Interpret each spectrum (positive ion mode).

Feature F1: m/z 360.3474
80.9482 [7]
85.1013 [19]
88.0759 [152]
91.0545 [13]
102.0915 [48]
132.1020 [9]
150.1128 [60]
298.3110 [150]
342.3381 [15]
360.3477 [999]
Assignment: Likely formula C21H45NO3 ([M+H]+, ion C21H46NO3+). RT 564 s.
Ranked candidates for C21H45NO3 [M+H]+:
CCCCCCCCCCCCCCCN(CCO)CCOCCO (in silico), p=0.22
other, p=0.78
Annotated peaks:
360.3477 C21H46NO3+ precursor
298.3110 C19H40NO+ (C2H6O2 lost)
150.1128 C6H16NO3+
132.1020 C6H14NO2+
102.0915 C5H12NO+
91.0545 C7H7+
88.0759 C4H10NO+
85.1013 C6H13+

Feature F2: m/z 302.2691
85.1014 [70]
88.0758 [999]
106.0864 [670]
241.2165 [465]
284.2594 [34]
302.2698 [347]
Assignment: Likely formula C17H35NO3 ([M+H]+, ion C17H36NO3+). RT 587 s.
Ranked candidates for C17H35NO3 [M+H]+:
N,N-bis(2-hydroxyethyl)tridecanamide, CCCCCCCCCCCCC(=O)N(CCO)CCO, p=0.48
2-(2-hydroxyethylamino)ethyl tridecanoate, CCCCCCCCCCCCC(=O)OCCNCCO, p=0.06
other, p=0.46
Annotated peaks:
302.2698 C17H36NO3+ precursor
241.2165 C15H29O2+ (C2H7NO lost)
106.0864 C4H12NO2+ (C13H24O lost)
88.0758 C4H10NO+
85.1014 C6H13+

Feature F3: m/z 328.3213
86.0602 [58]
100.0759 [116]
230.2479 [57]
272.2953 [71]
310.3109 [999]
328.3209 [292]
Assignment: Likely formula C20H41NO2 ([M+H]+, ion C20H42NO2+). RT 597 s.
Annotated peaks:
328.3209 C20H42NO2+ precursor
310.3109 C20H40NO+ (H2O lost)
272.2953 C17H38NO+ (C3H4O lost)
230.2479 C14H32NO+ (C6H10O lost)
100.0759 C5H10NO+
86.0602 C4H8NO+

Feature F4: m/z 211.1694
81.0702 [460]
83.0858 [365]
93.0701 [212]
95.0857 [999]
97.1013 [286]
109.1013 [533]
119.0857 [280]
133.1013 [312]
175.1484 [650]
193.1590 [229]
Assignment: Level 3: related to the [M+H-H2O]+ ion of 3-hydroxylauric acid, CCCCCCCCCC(O)CC(=O)O, with +C (+12.0000 Da). Ion formula C13H23O2+. The link is tentative. RT 552 s.
Annotated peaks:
193.1590 C13H21O+ (H2O lost)
175.1484 C13H19+ (2 H2O lost)
133.1013 C10H13+ (C3H10O2 lost)
109.1013 C8H13+ (C5H10O2 lost)
97.1013 C7H13+ (C6H10O2 lost)
95.0857 C7H11+ (C6H12O2 lost)
93.0701 C7H9+ (C6H14O2 lost)
83.0858 C6H11+ (C7H12O2 lost)
81.0702 C6H9+ (C7H14O2 lost)

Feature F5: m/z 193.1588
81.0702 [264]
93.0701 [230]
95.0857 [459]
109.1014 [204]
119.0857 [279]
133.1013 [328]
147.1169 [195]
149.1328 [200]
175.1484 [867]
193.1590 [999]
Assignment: The ion is C13H21O+. Possibly formed in the source. Possibly an in-source product of F4. RT 552 s.
Annotated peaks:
193.1590 C13H21O+ precursor
175.1484 C13H19+ (H2O lost)
149.1328 C11H17+ (C2H4O lost)
147.1169 C11H15+ (C2H6O lost)
133.1013 C10H13+ (C3H8O lost)
119.0857 C9H11+ (C4H10O lost)
109.1014 C8H13+ (C5H8O lost)
95.0857 C7H11+ (C6H10O lost)
93.0701 C7H9+ (C6H12O lost)
81.0702 C6H9+ (C7H12O lost)

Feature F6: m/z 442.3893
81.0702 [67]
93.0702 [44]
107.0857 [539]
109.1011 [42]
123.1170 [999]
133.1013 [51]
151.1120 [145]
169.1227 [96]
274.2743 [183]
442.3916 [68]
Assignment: Ion formula probably C26H52NO4+. RT 570 s.
Annotated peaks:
442.3916 C26H52NO4+ precursor
274.2743 C16H36NO2+ (C10H16O2 lost)
169.1227 C10H17O2+
151.1120 C10H15O+
133.1013 C10H13+
123.1170 C9H15+
109.1011 C8H13+
107.0857 C8H11+
93.0702 C7H9+
81.0702 C6H9+

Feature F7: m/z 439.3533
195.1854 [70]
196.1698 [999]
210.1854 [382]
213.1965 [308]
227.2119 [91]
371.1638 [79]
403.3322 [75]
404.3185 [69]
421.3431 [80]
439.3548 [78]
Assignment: The ion is C25H47N2O4+. RT 571 s.
Annotated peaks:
439.3548 C25H47N2O4+ precursor
421.3431 C25H45N2O3+ (H2O lost)
403.3322 C25H43N2O2+ (2 H2O lost)
227.2119 C13H27N2O+
213.1965 C12H25N2O+
210.1854 C13H24NO+
196.1698 C12H22NO+
195.1854 C12H23N2+

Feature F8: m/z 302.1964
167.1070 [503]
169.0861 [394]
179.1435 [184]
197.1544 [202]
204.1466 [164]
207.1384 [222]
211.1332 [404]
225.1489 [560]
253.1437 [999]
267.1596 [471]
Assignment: The ion is C15H28NO5+. RT 594 s.
Annotated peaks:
267.1596 C15H23O4+ (H2O + NH3 lost)
253.1437 C14H21O4+ (CH7NO lost)
225.1489 C13H21O3+ (C2H7NO2 lost)
211.1332 C12H19O3+ (C3H9NO2 lost)
207.1384 C13H19O2+ (C2H9NO3 lost)
197.1544 C12H21O2+ (C3H7NO3 lost)
179.1435 C12H19O+ (C3H9NO4 lost)
169.0861 C9H13O3+ (C6H15NO2 lost)
167.1070 C10H15O2+ (C5H13NO3 lost)

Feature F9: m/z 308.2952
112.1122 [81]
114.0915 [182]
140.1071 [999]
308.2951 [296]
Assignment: The ion is C20H38NO+. RT 560 s.
Annotated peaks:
308.2951 C20H38NO+ precursor
140.1071 C8H14NO+ (C12H24 lost)
114.0915 C6H12NO+ (C14H26 lost)
112.1122 C7H14N+ (C13H24O lost)

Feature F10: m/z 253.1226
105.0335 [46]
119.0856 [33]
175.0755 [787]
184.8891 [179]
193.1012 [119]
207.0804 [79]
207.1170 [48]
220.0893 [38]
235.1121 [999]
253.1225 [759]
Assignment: Likely formula C17H16O2 ([M+H]+, ion C17H17O2+). RT 583 s.
Annotated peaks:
253.1225 C17H17O2+ precursor
235.1121 C17H15O+ (H2O lost)
207.1170 C16H15+ (CH2O2 lost)
207.0804 C15H11O+ (C2H6O lost)
193.1012 C15H13+ (C2H4O2 lost)
175.0755 C11H11O2+ (C6H6 lost)
105.0335 C7H5O+ (C10H12O lost)

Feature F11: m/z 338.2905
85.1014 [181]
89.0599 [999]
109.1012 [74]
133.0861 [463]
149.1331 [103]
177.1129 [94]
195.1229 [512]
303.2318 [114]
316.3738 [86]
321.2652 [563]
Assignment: Likely formula C17H36O5 ([M+NH4]+, ion C17H40NO5+). Class: Organooxygen compounds. RT 596 s.
Ranked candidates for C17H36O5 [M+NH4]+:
2-[2-[2-(2-nonoxyethoxy)ethoxy]ethoxy]ethanol, CCCCCCCCCOCCOCCOCCOCCO, p=0.34
2-[2-[2-[2-(7-methyloctoxy)ethoxy]ethoxy]ethoxy]ethanol, CC(C)CCCCCCOCCOCCOCCOCCO, p=0.06
other, p=0.60
Annotated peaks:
195.1229 C8H19O5+ (C9H21N lost)
149.1331 C11H17+ (C6H23NO5 lost)
109.1012 C8H13+
85.1014 C6H13+

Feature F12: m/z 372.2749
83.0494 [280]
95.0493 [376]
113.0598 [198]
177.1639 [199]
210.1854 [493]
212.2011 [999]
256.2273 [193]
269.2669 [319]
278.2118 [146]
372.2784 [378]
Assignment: The ion is C20H38NO5+. RT 568 s.
Annotated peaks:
372.2784 C20H38NO5+ precursor
278.2118 C17H28NO2+ (C3H10O3 lost)
256.2273 C15H30NO2+ (C5H8O3 lost)
212.2011 C13H26NO+ (C7H12O4 lost)
210.1854 C13H24NO+ (C7H14O4 lost)
177.1639 C13H21+ (C7H17NO5 lost)
113.0598 C6H9O2+
95.0493 C6H7O+
83.0494 C5H7O+

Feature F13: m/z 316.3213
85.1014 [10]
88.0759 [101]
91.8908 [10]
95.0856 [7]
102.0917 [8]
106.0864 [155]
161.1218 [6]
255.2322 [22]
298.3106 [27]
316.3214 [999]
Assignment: The ion is C19H42NO2+. RT 587 s.
Annotated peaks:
316.3214 C19H42NO2+ precursor
298.3106 C19H40NO+ (H2O lost)
95.0856 C7H11+
85.1014 C6H13+

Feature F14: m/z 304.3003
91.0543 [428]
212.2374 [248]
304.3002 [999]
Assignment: Benzododecinium, CCCCCCCCCCCC[N+](C)(C)Cc1ccccc1 or a close isomer (C21H38N, [M]+). Class: Benzene and substituted derivatives. RT 584 s.
Ranked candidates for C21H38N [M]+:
Benzododecinium, CCCCCCCCCCCC[N+](C)(C)Cc1ccccc1, p=0.97
other, p=0.03
Annotated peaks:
304.3002 C21H38N+ precursor
212.2374 C14H30N+ (C7H8 lost)
91.0543 C7H7+

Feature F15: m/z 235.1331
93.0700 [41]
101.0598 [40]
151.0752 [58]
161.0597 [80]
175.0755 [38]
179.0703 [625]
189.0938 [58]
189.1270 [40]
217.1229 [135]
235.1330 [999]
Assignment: The ion is C14H19O3+. RT 562 s.
Annotated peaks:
235.1330 C14H19O3+ precursor
217.1229 C14H17O2+ (H2O lost)
189.1270 C13H17O+ (CH2O2 lost)
179.0703 C10H11O3+ (C4H8 lost)
175.0755 C11H11O2+ (C3H8O lost)
161.0597 C10H9O2+ (C4H10O lost)
151.0752 C9H11O2+ (C5H8O lost)
101.0598 C5H9O2+ (C9H10O lost)
93.0700 C7H9+ (C7H10O3 lost)

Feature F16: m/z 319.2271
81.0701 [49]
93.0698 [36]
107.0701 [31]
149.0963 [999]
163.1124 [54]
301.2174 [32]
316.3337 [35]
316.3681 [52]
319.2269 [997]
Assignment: The ion is C20H31O3+. RT 585 s.
Annotated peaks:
319.2269 C20H31O3+ precursor
163.1124 C11H15O+ (C9H16O2 lost)
149.0963 C10H13O+ (C10H18O2 lost)
81.0701 C6H9+

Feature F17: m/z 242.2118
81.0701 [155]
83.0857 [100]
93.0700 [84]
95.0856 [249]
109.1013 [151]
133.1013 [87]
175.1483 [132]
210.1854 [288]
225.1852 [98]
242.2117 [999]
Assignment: The ion is C14H28NO2+. RT 551 s.
Annotated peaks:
242.2117 C14H28NO2+ precursor
225.1852 C14H25O2+ (NH3 lost)
210.1854 C13H24NO+ (CH4O lost)
175.1483 C13H19+ (CH9NO2 lost)
133.1013 C10H13+ (C4H15NO2 lost)
109.1013 C8H13+ (C6H15NO2 lost)
95.0856 C7H11+ (C7H17NO2 lost)
93.0700 C7H9+ (C7H19NO2 lost)
83.0857 C6H11+ (C8H17NO2 lost)
81.0701 C6H9+ (C8H19NO2 lost)

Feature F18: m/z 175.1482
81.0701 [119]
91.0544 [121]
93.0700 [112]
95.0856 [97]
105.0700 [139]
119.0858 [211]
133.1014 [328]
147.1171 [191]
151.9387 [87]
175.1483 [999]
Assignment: The ion is C13H19+. RT 552 s.
Annotated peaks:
175.1483 C13H19+ precursor
147.1171 C11H15+ (C2H4 lost)
133.1014 C10H13+ (C3H6 lost)
119.0858 C9H11+ (C4H8 lost)
105.0700 C8H9+ (C5H10 lost)
95.0856 C7H11+ (C6H8 lost)
93.0700 C7H9+ (C6H10 lost)
91.0544 C7H7+ (C6H12 lost)
81.0701 C6H9+ (C7H10 lost)

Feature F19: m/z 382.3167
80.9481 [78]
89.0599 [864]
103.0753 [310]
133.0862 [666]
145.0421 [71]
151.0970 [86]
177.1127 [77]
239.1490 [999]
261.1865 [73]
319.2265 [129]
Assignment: Likely formula C19H40O6 ([M+NH4]+, ion C19H44NO6+). RT 587 s.
Annotated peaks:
239.1490 C10H23O6+ (C9H21N lost)
177.1127 C8H17O4+
151.0970 C6H15O4+
133.0862 C6H13O3+
103.0753 C5H11O2+
89.0599 C4H9O2+

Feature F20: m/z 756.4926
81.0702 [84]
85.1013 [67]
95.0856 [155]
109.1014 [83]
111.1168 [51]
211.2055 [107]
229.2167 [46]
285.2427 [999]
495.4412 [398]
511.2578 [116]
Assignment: Head-group and chain ions give sulfoquinovosyldiacylglycerol: SQDG 14:0_14:0, C37H70O12S, [M+NH4]+. RT 569 s.
Annotated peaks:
511.2578 C23H43O10S+
495.4412 C31H59O4+
285.2427 C17H33O3+
229.2167 C14H29O2+
211.2055 C14H27O+
111.1168 C8H15+
109.1014 C8H13+
95.0856 C7H11+
85.1013 C6H13+
81.0702 C6H9+

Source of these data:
Organism: Pseudo-nitzschia cuspidata
Instrument: Q Exactive
Run details: treatment: jasmonic acid; method: Q Exactive
Study: 220420 PcuspJA EnvMetabOrbi
Accession: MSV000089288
